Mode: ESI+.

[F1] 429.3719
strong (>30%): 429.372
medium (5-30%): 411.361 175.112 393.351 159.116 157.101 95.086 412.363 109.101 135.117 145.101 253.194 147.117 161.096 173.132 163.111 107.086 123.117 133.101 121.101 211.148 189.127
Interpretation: Composition C29H49O2+; not identified further. Class: Steroids and steroid derivatives. Estimated probability 1.00. tR 8.6 min.
Peak formulas, by exact mass: m/z 429.372 precursor; m/z 411.361 C29H47O+ (loss of H2O); m/z 393.351 C29H45+ (loss of 2 H2O); m/z 211.148 C16H19+; m/z 189.127 C13H17O+; m/z 175.112 C12H15O+; m/z 173.132 C13H17+; m/z 163.111 C11H15O+; m/z 161.096 C11H13O+; m/z 159.116 C12H15+; m/z 157.101 C12H13+; m/z 123.117 C9H15+; m/z 109.101 C8H13+; m/z 107.086 C8H11+; m/z 95.086 C7H11+

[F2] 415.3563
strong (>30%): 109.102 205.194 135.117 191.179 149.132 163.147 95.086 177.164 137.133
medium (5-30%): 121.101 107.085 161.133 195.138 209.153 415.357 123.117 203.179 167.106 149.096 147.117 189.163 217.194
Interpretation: Composition C28H47O2+; not identified further. Estimated probability 1.00. tR 8.6 min.
Peak formulas, by exact mass: m/z 415.357 precursor; m/z 217.194 C16H25+; m/z 209.153 C13H21O2+; m/z 205.194 C15H25+; m/z 203.179 C15H23+; m/z 195.138 C12H19O2+; m/z 191.179 C14H23+; m/z 189.163 C14H21+; m/z 177.164 C13H21+; m/z 167.106 C10H15O2+; m/z 163.147 C12H19+; m/z 161.133 C12H17+; m/z 149.132 C11H17+; m/z 149.096 C10H13O+; m/z 137.133 C10H17+; m/z 123.117 C9H15+; m/z 109.102 C8H13+; m/z 107.085 C8H11+; m/z 95.086 C7H11+

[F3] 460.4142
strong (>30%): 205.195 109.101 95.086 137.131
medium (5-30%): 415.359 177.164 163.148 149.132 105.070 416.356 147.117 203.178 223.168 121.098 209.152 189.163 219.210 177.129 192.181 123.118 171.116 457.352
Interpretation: Composition C30H54NO2+; not identified further. Estimated probability 0.98. tR 8.6 min.
Peak formulas, by exact mass: m/z 415.359 C28H47O2+ (loss of C2H7N); m/z 219.210 C16H27+; m/z 209.152 C13H21O2+; m/z 205.195 C15H25+; m/z 203.178 C15H23+; m/z 177.164 C13H21+; m/z 171.116 C13H15+; m/z 163.148 C12H19+; m/z 149.132 C11H17+; m/z 137.131 C10H17+; m/z 109.101 C8H13+; m/z 105.070 C8H9+; m/z 95.086 C7H11+

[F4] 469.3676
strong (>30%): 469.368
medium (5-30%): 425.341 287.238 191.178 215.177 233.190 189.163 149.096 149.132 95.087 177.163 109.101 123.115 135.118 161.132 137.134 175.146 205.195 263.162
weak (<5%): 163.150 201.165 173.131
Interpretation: Likely formula C31H48O3 ([M+H]+, ion C31H49O3+). Class: Prenol lipids. Estimated probability 0.93. tR 8.6 min.
Peak formulas, by exact mass: m/z 469.368 precursor; m/z 425.341 C29H45O2+ (loss of C2H4O); m/z 287.238 C20H31O+; m/z 233.190 C16H25O+; m/z 205.195 C15H25+; m/z 191.178 C14H23+; m/z 189.163 C14H21+; m/z 177.163 C13H21+; m/z 161.132 C12H17+; m/z 149.132 C11H17+; m/z 149.096 C10H13O+; m/z 109.101 C8H13+

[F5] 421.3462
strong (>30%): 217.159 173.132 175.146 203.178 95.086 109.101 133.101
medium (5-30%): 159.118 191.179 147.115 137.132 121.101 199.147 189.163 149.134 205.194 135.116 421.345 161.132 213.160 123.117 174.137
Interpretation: Composition C30H45O+; not identified further. Estimated probability 0.98. tR 8.7 min.
Peak formulas, by exact mass: m/z 421.345 precursor; m/z 217.159 C15H21O+; m/z 205.194 C15H25+; m/z 199.147 C15H19+; m/z 191.179 C14H23+; m/z 189.163 C14H21+; m/z 173.132 C13H17+; m/z 161.132 C12H17+; m/z 159.118 C12H15+; m/z 137.132 C10H17+; m/z 123.117 C9H15+; m/z 109.101 C8H13+; m/z 95.086 C7H11+

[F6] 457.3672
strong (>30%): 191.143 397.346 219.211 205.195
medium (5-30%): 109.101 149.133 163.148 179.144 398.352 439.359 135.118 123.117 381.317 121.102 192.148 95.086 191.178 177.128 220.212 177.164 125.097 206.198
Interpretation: Composition C30H49O3+; not identified further. Estimated probability 1.00. tR 9.0 min.
Peak formulas, by exact mass: m/z 439.359 C30H47O2+ (loss of H2O); m/z 397.346 C28H45O+ (loss of C2H4O2); m/z 219.211 C16H27+; m/z 205.195 C15H25+; m/z 191.143 C13H19O+; m/z 177.164 C13H21+; m/z 163.148 C12H19+; m/z 149.133 C11H17+; m/z 123.117 C9H15+; m/z 109.101 C8H13+; m/z 95.086 C7H11+

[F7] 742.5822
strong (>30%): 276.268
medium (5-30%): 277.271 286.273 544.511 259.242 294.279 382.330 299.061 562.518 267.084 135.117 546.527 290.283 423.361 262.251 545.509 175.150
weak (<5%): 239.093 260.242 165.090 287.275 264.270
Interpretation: [M+H]+ of HexCer 36:2;O3, C42H79NO9. Estimated probability 0.94. tR 9.0 min.
Peak formulas, by exact mass: m/z 562.518 C36H68NO3+; m/z 545.509 C40H65+; m/z 544.511 C36H66NO2+; m/z 382.330 C23H44NO3+; m/z 294.279 C19H36NO+; m/z 290.283 C20H36N+; m/z 286.273 C17H36NO2+; m/z 276.268 C19H34N+; m/z 262.251 C18H32N+; m/z 259.242 C19H31+

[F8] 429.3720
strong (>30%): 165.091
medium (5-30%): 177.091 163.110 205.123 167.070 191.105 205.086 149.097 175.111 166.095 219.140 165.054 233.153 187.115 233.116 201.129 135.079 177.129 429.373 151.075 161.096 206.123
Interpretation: Composition C29H49O2+; not identified further. Estimated probability 0.97. tR 9.1 min.
Peak formulas, by exact mass: m/z 429.373 precursor; m/z 233.153 C15H21O2+; m/z 205.123 C13H17O2+; m/z 177.091 C11H13O2+; m/z 175.111 C12H15O+; m/z 165.091 C10H13O2+; m/z 161.096 C11H13O+; m/z 151.075 C9H11O2+

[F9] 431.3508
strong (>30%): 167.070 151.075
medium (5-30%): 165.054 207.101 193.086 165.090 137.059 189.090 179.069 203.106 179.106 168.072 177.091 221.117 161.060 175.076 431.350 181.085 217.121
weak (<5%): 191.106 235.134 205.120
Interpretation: Tentative composition C28H47O3+. Estimated probability 0.72. tR 9.2 min.
Peak formulas, by exact mass: m/z 431.350 precursor; m/z 221.117 C13H17O3+; m/z 207.101 C12H15O3+; m/z 203.106 C13H15O2+; m/z 193.086 C11H13O3+; m/z 191.106 C12H15O2+; m/z 189.090 C12H13O2+; m/z 181.085 C10H13O3+; m/z 179.106 C11H15O2+; m/z 177.091 C11H13O2+; m/z 175.076 C11H11O2+; m/z 167.070 C9H11O3+; m/z 165.090 C10H13O2+; m/z 165.054 C9H9O3+; m/z 161.060 C10H9O2+; m/z 151.075 C9H11O2+; m/z 137.059 C8H9O2+

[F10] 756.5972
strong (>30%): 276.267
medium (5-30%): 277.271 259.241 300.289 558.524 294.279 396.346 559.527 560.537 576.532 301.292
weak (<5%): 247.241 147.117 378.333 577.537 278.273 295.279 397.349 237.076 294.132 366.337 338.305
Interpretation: Likely formula C43H81NO9 ([M+H]+, ion C43H82NO9+). Class: Sphingolipids. Estimated probability 1.00. tR 9.3 min.
Peak formulas, by exact mass: m/z 576.532 C37H70NO3+; m/z 560.537 C37H70NO2+; m/z 558.524 C37H68NO2+; m/z 396.346 C24H46NO3+; m/z 300.289 C18H38NO2+; m/z 294.279 C19H36NO+; m/z 276.267 C19H34N+; m/z 259.241 C19H31+; m/z 247.241 C18H31+

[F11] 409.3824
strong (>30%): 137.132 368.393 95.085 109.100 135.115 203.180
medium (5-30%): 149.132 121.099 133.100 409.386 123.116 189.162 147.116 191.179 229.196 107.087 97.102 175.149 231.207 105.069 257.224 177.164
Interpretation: Composition C30H49+; not identified further. Estimated probability 0.96. tR 9.4 min.
Peak formulas, by exact mass: m/z 409.386 precursor; m/z 203.180 C15H23+; m/z 191.179 C14H23+; m/z 177.164 C13H21+; m/z 175.149 C13H19+; m/z 149.132 C11H17+; m/z 137.132 C10H17+; m/z 123.116 C9H15+; m/z 105.069 C8H9+; m/z 97.102 C7H13+; m/z 95.085 C7H11+

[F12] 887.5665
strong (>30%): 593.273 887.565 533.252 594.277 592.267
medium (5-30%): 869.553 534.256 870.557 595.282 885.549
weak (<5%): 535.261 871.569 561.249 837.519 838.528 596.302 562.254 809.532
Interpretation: Likely formula C55H74N4O6 ([M+H]+, ion C55H75N4O6+). Class: Tetrapyrroles and derivatives. Estimated probability 0.98. tR 10.1 min.
Peak formulas, by exact mass: m/z 887.565 precursor; m/z 869.553 C55H73N4O5+ (loss of H2O); m/z 593.273 C35H37N4O5+; m/z 592.267 C37H38NO6+; m/z 533.252 C33H33N4O3+

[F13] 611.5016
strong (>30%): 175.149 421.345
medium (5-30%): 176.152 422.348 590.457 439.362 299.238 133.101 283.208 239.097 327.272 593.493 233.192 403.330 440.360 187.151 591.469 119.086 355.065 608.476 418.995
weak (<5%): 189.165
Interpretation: Composition C40H67O4+; not identified further. Estimated probability 0.95. tR 10.1 min.
Peak formulas, by exact mass: m/z 593.493 C40H65O3+ (loss of H2O); m/z 421.345 C30H45O+; m/z 299.238 C21H31O+; m/z 175.149 C13H19+; m/z 119.086 C9H11+

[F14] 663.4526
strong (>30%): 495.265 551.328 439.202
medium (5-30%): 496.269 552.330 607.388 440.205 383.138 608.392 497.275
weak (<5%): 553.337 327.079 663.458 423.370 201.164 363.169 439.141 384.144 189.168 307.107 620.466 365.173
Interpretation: C42H63O4P, seen as [M+H]+. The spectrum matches Tris(2,4-di-tert-butylphenyl)phosphate, CC(C)(C)c1ccc(OP(=O)(Oc2ccc(C(C)(C)C)cc2C(C)(C)C)Oc2ccc(C(C)(C)C)cc2C(C)(C)C)c(C(C)(C)C)c1 (MSI level 2). Regioisomers cannot be ruled out by MS2. Belongs to Organic phosphoric acids and derivatives. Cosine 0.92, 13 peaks. tR 10.2 min.
Peak formulas, by exact mass: m/z 663.458 precursor; m/z 607.388 C38H56O4P+ (loss of C4H8); m/z 551.328 C34H48O4P+; m/z 495.265 C30H40O4P+; m/z 439.202 C26H32O4P+

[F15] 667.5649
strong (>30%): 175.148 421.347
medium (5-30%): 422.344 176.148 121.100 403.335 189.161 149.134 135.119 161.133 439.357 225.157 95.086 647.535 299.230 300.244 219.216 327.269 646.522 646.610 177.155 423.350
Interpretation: Composition C44H75O4+; not identified further. Estimated probability 0.93. tR 11.8 min.
Peak formulas, by exact mass: m/z 439.357 C30H47O2+; m/z 421.347 C30H45O+; m/z 327.269 C23H35O+; m/z 175.148 C13H19+; m/z 161.133 C12H17+; m/z 95.086 C7H11+

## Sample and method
Organism or sample type: Atta texana
Instrument: maXis
Study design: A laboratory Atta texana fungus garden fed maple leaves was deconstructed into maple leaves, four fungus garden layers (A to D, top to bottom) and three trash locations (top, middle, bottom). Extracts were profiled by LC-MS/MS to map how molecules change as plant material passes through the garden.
Sample metadata: material: fungus garden; setting: fungus garden layer C; extract: dichloromethane-methanol (2:1); method: C18 reversed phase LC, maXis Q-TOF, ESI positive
Dataset: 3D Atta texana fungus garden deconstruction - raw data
Tags: Atta texana, Fungus-growing Atta texana
MassIVE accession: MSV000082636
